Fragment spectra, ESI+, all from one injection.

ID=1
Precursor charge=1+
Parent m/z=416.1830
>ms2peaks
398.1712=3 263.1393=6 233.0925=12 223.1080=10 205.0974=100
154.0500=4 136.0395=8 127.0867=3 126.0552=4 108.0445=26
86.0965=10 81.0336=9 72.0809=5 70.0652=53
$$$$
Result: Likely formula C21H25N3O6 ([M+H]+, ion C21H26N3O6+). Class: Carboxylic acids and derivatives. RT = 3.4 min.
Peaks: m/z 70.0652 C4H8N+ | m/z 72.0809 C4H10N+ | m/z 81.0336 C5H5O+ | m/z 86.0965 C5H12N+ | m/z 108.0445 C6H6NO+ | m/z 136.0395 C7H6NO2+ | m/z 154.0500 C7H8NO3+ | m/z 205.0974 C11H13N2O2+ | m/z 223.1080 C11H15N2O3+ | m/z 233.0925 C12H13N2O3+ | m/z 263.1393 C14H19N2O3+

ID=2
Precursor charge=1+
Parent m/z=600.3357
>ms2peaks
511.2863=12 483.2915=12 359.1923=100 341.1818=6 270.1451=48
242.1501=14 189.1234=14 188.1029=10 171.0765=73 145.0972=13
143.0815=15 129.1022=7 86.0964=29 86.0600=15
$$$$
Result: Likely formula C26H45N7O9 ([M+H]+, ion C26H46N7O9+). RT = 3.4 min.
Peaks: m/z 86.0600 C4H8NO+ | m/z 86.0964 C5H12N+ | m/z 129.1022 C6H13N2O+ | m/z 143.0815 C6H11N2O2+ | m/z 145.0972 C6H13N2O2+ | m/z 171.0765 C7H11N2O3+ | m/z 188.1029 C7H14N3O3+ | m/z 189.1234 C8H17N2O3+ | m/z 242.1501 C11H20N3O3+ | m/z 270.1451 C12H20N3O4+ | m/z 359.1923 C15H27N4O6+ | m/z 483.2915 C22H39N6O6+ | m/z 511.2863 C23H39N6O7+ (loss of C3H7NO2)

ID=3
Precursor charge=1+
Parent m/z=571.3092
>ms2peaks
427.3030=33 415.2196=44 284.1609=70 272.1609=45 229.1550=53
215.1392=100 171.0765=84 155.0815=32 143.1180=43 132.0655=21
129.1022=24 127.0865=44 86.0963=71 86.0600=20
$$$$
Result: Likely formula C25H42N6O9 ([M+H]+, ion C25H43N6O9+). Class: Carboxylic acids and derivatives. RT = 3.4 min.
Peaks: m/z 86.0600 C4H8NO+ | m/z 86.0963 C5H12N+ | m/z 127.0865 C6H11N2O+ | m/z 129.1022 C6H13N2O+ | m/z 132.0655 C5H10NO3+ | m/z 143.1180 C7H15N2O+ | m/z 155.0815 C7H11N2O2+ | m/z 171.0765 C7H11N2O3+ | m/z 215.1392 C10H19N2O3+ | m/z 229.1550 C11H21N2O3+ | m/z 272.1609 C12H22N3O4+ | m/z 284.1609 C13H22N3O4+ | m/z 415.2196 C18H31N4O7+

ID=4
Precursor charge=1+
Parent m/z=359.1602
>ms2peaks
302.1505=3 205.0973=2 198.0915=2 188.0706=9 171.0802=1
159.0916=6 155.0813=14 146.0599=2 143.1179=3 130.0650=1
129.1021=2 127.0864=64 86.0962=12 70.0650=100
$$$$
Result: Ion formula probably C19H23N2O5+. RT = 3.5 min.
Peaks: m/z 70.0650 C4H8N+ | m/z 86.0962 C5H12N+ | m/z 127.0864 C6H11N2O+ | m/z 155.0813 C7H11N2O2+ | m/z 159.0916 C10H11N2+ | m/z 188.0706 C11H10NO2+

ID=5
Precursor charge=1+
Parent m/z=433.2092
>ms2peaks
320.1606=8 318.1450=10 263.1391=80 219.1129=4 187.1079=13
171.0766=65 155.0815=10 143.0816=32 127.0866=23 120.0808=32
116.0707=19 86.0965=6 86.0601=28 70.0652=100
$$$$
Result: Likely formula C21H28N4O6 ([M+H]+, ion C21H29N4O6+). Class: Carboxylic acids and derivatives. RT = 3.5 min.
Peaks: m/z 70.0652 C4H8N+ | m/z 86.0601 C4H8NO+ | m/z 86.0965 C5H12N+ | m/z 116.0707 C5H10NO2+ | m/z 120.0808 C8H10N+ | m/z 127.0866 C6H11N2O+ | m/z 143.0816 C6H11N2O2+ | m/z 155.0815 C7H11N2O2+ | m/z 171.0766 C7H11N2O3+ | m/z 187.1079 C8H15N2O3+ | m/z 219.1129 C12H15N2O2+ | m/z 263.1391 C14H19N2O3+ | m/z 318.1450 C16H20N3O4+ | m/z 320.1606 C16H22N3O4+
Possible structures for C21H28N4O6 [M+H]+ (probability): O=C(O)C(Cc1ccccc1)NC(=O)C1CCCN1C(=O)CNC(=O)C1CC(O)CN1 (in silico), p=0.11 | not listed, p=0.89

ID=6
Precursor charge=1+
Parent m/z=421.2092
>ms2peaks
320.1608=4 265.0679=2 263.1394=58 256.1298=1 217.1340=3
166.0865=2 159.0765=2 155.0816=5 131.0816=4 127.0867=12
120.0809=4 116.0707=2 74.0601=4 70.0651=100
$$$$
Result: Likely formula C20H28N4O6 ([M+H]+, ion C20H29N4O6+). Class: Polypeptides. RT = 3.5 min.
Peaks: m/z 70.0651 C4H8N+ | m/z 127.0867 C6H11N2O+ | m/z 155.0816 C7H11N2O2+ | m/z 263.1394 C14H19N2O3+
Possible structures for C20H28N4O6 [M+H]+ (probability): CC(O)C(N)C(=O)NCC(=O)N1CCCC1C(=O)NC(Cc1ccccc1)C(=O)O (in silico), p=0.17 | not listed, p=0.83

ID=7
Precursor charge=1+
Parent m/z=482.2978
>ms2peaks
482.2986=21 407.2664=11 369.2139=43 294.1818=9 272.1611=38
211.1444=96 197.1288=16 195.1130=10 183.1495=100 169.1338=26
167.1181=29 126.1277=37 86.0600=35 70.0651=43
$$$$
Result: Likely formula C23H39N5O6 ([M+H]+, ion C23H40N5O6+). Class: Polypeptides. RT = 3.4 min.
Peaks: m/z 70.0651 C4H8N+ | m/z 86.0600 C4H8NO+ | m/z 126.1277 C8H16N+ | m/z 167.1181 C9H15N2O+ | m/z 169.1338 C9H17N2O+ | m/z 183.1495 C10H19N2O+ | m/z 195.1130 C10H15N2O2+ | m/z 197.1288 C10H17N2O2+ | m/z 211.1444 C11H19N2O2+ | m/z 272.1611 C12H22N3O4+ | m/z 294.1818 C15H24N3O3+ | m/z 369.2139 C17H29N4O5+ | m/z 407.2664 C21H35N4O4+ (loss of C2H5NO2) | m/z 482.2986 C23H40N5O6+ precursor

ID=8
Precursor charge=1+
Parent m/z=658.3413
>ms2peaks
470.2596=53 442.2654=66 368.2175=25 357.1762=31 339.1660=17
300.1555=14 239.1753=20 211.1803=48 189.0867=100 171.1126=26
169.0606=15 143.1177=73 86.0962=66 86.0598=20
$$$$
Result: Likely formula C28H47N7O11 ([M+H]+, ion C28H48N7O11+). RT = 3.5 min.
Peaks: m/z 86.0598 C4H8NO+ | m/z 86.0962 C5H12N+ | m/z 143.1177 C7H15N2O+ | m/z 169.0606 C7H9N2O3+ | m/z 171.1126 C8H15N2O2+ | m/z 189.0867 C7H13N2O4+ | m/z 211.1803 C12H23N2O+ | m/z 239.1753 C13H23N2O2+ | m/z 300.1555 C13H22N3O5+ | m/z 368.2175 C18H30N3O5+

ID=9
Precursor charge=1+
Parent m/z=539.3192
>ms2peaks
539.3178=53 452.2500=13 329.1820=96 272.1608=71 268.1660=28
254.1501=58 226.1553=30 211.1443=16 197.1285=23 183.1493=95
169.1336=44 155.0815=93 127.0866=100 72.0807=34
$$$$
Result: Likely formula C25H42N6O7 ([M+H]+, ion C25H43N6O7+). Class: Polypeptides. RT = 3.3 min.
Peaks: m/z 72.0807 C4H10N+ | m/z 127.0866 C6H11N2O+ | m/z 155.0815 C7H11N2O2+ | m/z 169.1336 C9H17N2O+ | m/z 183.1493 C10H19N2O+ | m/z 197.1285 C10H17N2O2+ | m/z 211.1443 C11H19N2O2+ | m/z 226.1553 C11H20N3O2+ | m/z 254.1501 C12H20N3O3+ | m/z 268.1660 C13H22N3O3+ | m/z 272.1608 C12H22N3O4+ | m/z 329.1820 C14H25N4O5+ | m/z 452.2500 C21H34N5O6+ (loss of C4H9NO) | m/z 539.3178 C25H43N6O7+ precursor

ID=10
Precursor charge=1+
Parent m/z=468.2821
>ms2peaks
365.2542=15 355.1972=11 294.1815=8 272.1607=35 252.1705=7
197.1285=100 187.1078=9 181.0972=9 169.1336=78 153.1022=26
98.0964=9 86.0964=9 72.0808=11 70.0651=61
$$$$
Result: Likely formula C22H37N5O6 ([M+H]+, ion C22H38N5O6+). RT = 3.4 min.
Peaks: m/z 70.0651 C4H8N+ | m/z 72.0808 C4H10N+ | m/z 86.0964 C5H12N+ | m/z 98.0964 C6H12N+ | m/z 153.1022 C8H13N2O+ | m/z 169.1336 C9H17N2O+ | m/z 181.0972 C9H13N2O2+ | m/z 187.1078 C8H15N2O3+ | m/z 197.1285 C10H17N2O2+ | m/z 252.1705 C13H22N3O2+ | m/z 272.1607 C12H22N3O4+ | m/z 294.1815 C15H24N3O3+ | m/z 355.1972 C16H27N4O5+ | m/z 365.2542 C19H33N4O3+

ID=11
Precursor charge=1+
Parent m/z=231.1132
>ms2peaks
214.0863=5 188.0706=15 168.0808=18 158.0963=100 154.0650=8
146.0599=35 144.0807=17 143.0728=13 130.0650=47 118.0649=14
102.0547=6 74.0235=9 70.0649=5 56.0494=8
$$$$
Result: C13H14N2O2, seen as [M+H]+. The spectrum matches Tetrahydroharman-3-carboxylic acid, CC1NC(C(=O)O)Cc2c1[nH]c1ccccc21 (MSI level 2). RT = 3.5 min.
Peaks: m/z 56.0494 C3H6N+ | m/z 74.0235 C2H4NO2+ | m/z 102.0547 C4H8NO2+ | m/z 118.0649 C8H8N+ | m/z 130.0650 C9H8N+ indolylmethyl (quinolinium) | m/z 143.0728 C10H9N+• | m/z 144.0807 C10H10N+ (loss of C3H5NO2) | m/z 146.0599 C9H8NO+ (loss of C4H7NO) | m/z 154.0650 C11H8N+ (loss of C2H7NO2) | m/z 158.0963 C11H12N+ (loss of C2H3NO2) | m/z 168.0808 C12H10N+ (loss of CH5NO2) | m/z 188.0706 C11H10NO2+ (loss of C2H5N) | m/z 214.0863 C13H12NO2+ (loss of NH3)

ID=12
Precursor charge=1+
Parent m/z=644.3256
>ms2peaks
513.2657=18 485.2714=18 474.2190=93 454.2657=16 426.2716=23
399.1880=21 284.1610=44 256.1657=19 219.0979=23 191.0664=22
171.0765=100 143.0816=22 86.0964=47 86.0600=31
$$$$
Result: Likely formula C27H45N7O11 ([M+H]+, ion C27H46N7O11+). RT = 3.5 min.
Peaks: m/z 86.0600 C4H8NO+ | m/z 86.0964 C5H12N+ | m/z 143.0816 C6H11N2O2+ | m/z 171.0765 C7H11N2O3+ | m/z 191.0664 C6H11N2O5+ | m/z 219.0979 C8H15N2O5+ | m/z 256.1657 C12H22N3O3+ | m/z 399.1880 C17H27N4O7+ | m/z 474.2190 C19H32N5O9+ | m/z 513.2657 C22H37N6O8+

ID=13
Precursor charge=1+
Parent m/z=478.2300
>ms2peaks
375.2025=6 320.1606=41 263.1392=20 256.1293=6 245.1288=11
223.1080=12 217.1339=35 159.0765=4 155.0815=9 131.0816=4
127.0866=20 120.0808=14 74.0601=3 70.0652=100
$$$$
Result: Likely formula C22H31N5O7 ([M+H]+, ion C22H32N5O7+). Class: Polypeptides. RT = 3.4 min.
Peaks: m/z 70.0652 C4H8N+ | m/z 120.0808 C8H10N+ | m/z 127.0866 C6H11N2O+ | m/z 155.0815 C7H11N2O2+ | m/z 217.1339 C13H17N2O+ | m/z 223.1080 C11H15N2O3+ | m/z 245.1288 C14H17N2O2+ | m/z 256.1293 C11H18N3O4+ | m/z 263.1392 C14H19N2O3+ | m/z 320.1606 C16H22N3O4+ | m/z 375.2025 C19H27N4O4+
Possible structures for C22H31N5O7 [M+H]+ (probability): CC(O)C(N)C(=O)NCC(=O)N1CCCC1C(=O)NC(Cc1ccccc1)C(=O)NCC(=O)O (in silico), p=0.15 | not listed, p=0.85

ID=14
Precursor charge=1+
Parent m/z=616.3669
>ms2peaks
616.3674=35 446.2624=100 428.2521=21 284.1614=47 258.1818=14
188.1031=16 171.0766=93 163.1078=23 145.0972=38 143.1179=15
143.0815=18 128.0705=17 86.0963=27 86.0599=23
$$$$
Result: Likely formula C27H49N7O9 ([M+H]+, ion C27H50N7O9+). RT = 3.4 min.
Peaks: m/z 86.0599 C4H8NO+ | m/z 86.0963 C5H12N+ | m/z 128.0705 C6H10NO2+ | m/z 143.0815 C6H11N2O2+ | m/z 143.1179 C7H15N2O+ | m/z 145.0972 C6H13N2O2+ | m/z 163.1078 C6H15N2O3+ | m/z 171.0766 C7H11N2O3+ | m/z 188.1031 C7H14N3O3+ | m/z 258.1818 C12H24N3O3+ | m/z 616.3674 C27H50N7O9+ precursor

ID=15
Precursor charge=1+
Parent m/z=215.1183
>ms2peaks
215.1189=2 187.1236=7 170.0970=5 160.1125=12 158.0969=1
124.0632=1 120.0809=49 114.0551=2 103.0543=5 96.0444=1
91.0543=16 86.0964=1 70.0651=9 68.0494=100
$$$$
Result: Ion formula probably C13H15N2O+. RT = 3.4 min.
Peaks: m/z 68.0494 C4H6N+ | m/z 70.0651 C4H8N+ | m/z 91.0543 C7H7+ | m/z 103.0543 C8H7+ | m/z 120.0809 C8H10N+ (loss of C5H5NO) | m/z 160.1125 C11H14N+ (loss of C2HNO) | m/z 170.0970 C12H12N+ (loss of CH3NO) | m/z 187.1236 C12H15N2+ (loss of CO) | m/z 215.1189 C13H15N2O+ precursor

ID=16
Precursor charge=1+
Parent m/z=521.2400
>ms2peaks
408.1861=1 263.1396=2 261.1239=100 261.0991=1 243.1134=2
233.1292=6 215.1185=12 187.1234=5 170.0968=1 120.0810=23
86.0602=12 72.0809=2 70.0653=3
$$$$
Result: Composition C28H33N4O6+; not identified further. RT = 3.4 min.
Peaks: m/z 86.0602 C4H8NO+ | m/z 120.0810 C8H10N+ | m/z 187.1234 C12H15N2+ | m/z 215.1185 C13H15N2O+ | m/z 233.1292 C13H17N2O2+ | m/z 261.1239 C14H17N2O3+

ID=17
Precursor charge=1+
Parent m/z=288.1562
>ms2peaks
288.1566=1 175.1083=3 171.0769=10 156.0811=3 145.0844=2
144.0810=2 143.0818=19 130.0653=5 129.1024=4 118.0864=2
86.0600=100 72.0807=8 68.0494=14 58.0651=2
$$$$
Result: Likely formula C12H21N3O5 ([M+H]+, ion C12H22N3O5+). Class: Carboxylic acids and derivatives. RT = 3.4 min.
Peaks: m/z 68.0494 C4H6N+ | m/z 72.0807 C4H10N+ | m/z 86.0600 C4H8NO+ | m/z 129.1024 C6H13N2O+ | m/z 130.0653 C9H8N+ | m/z 143.0818 C6H11N2O2+ | m/z 171.0769 C7H11N2O3+ | m/z 288.1566 C12H22N3O5+ precursor
Possible structures for C12H21N3O5 [M+H]+ (probability): CC(C)C(NC(=O)CNC(=O)C1CC(O)CN1)C(=O)O (in silico), p=0.20 | not listed, p=0.80

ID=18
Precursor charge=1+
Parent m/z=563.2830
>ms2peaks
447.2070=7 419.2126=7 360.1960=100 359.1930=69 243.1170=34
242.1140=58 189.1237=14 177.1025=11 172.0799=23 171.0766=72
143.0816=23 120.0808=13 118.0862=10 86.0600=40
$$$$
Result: Likely formula C26H38N6O8 ([M+H]+, ion C26H39N6O8+). Class: Carboxylic acids and derivatives. RT = 3.4 min.
Peaks: m/z 86.0600 C4H8NO+ | m/z 118.0862 C5H12NO2+ | m/z 120.0808 C8H10N+ | m/z 143.0816 C6H11N2O2+ | m/z 171.0766 C7H11N2O3+ | m/z 177.1025 C10H13N2O+ | m/z 189.1237 C8H17N2O3+ | m/z 242.1140 C10H16N3O4+ | m/z 243.1170 C19H15+ | m/z 359.1930 C15H27N4O6+ | m/z 419.2126 C17H31N4O8+
Possible structures for C26H38N6O8 [M+H]+ (probability): CC(NC(=O)CNC(=O)C1CC(O)CN1C(=O)C(Cc1ccccc1)NC(=O)CN)C(=O)NC(C(=O)O)C(C)C (in silico), p=0.13 | not listed, p=0.87

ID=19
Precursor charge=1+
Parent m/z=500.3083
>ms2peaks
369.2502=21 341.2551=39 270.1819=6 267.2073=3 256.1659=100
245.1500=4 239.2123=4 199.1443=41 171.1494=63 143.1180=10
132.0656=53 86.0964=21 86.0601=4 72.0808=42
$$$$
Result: Likely formula C23H41N5O7 ([M+H]+, ion C23H42N5O7+). RT = 3.5 min.
Peaks: m/z 72.0808 C4H10N+ | m/z 86.0601 C4H8NO+ | m/z 86.0964 C5H12N+ | m/z 132.0656 C5H10NO3+ | m/z 143.1180 C7H15N2O+ | m/z 171.1494 C9H19N2O+ | m/z 199.1443 C10H19N2O2+ | m/z 245.1500 C11H21N2O4+ | m/z 256.1659 C12H22N3O3+ | m/z 270.1819 C13H24N3O3+ | m/z 341.2551 C17H33N4O3+ | m/z 369.2502 C18H33N4O4+

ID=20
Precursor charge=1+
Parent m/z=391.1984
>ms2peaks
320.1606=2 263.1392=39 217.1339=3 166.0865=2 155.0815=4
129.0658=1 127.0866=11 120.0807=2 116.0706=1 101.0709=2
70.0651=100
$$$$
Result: Likely formula C19H26N4O5 ([M+H]+, ion C19H27N4O5+). RT = 3.5 min.
Peaks: m/z 70.0651 C4H8N+ | m/z 127.0866 C6H11N2O+ | m/z 155.0815 C7H11N2O2+ | m/z 263.1392 C14H19N2O3+
Possible structures for C19H26N4O5 [M+H]+ (probability): CC(N)C(=O)NCC(=O)N1CCCC1C(=O)NC(Cc1ccccc1)C(=O)O (in silico), p=0.20 | not listed, p=0.80

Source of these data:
Source: Burkholderia
MS platform: Orbitrap ID-X
Preparation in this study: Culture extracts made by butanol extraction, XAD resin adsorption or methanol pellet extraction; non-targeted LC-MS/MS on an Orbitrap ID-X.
Sample: extract: butanol; medium: 2S4G; method: Orbitrap ID-X LC-MS/MS
Project: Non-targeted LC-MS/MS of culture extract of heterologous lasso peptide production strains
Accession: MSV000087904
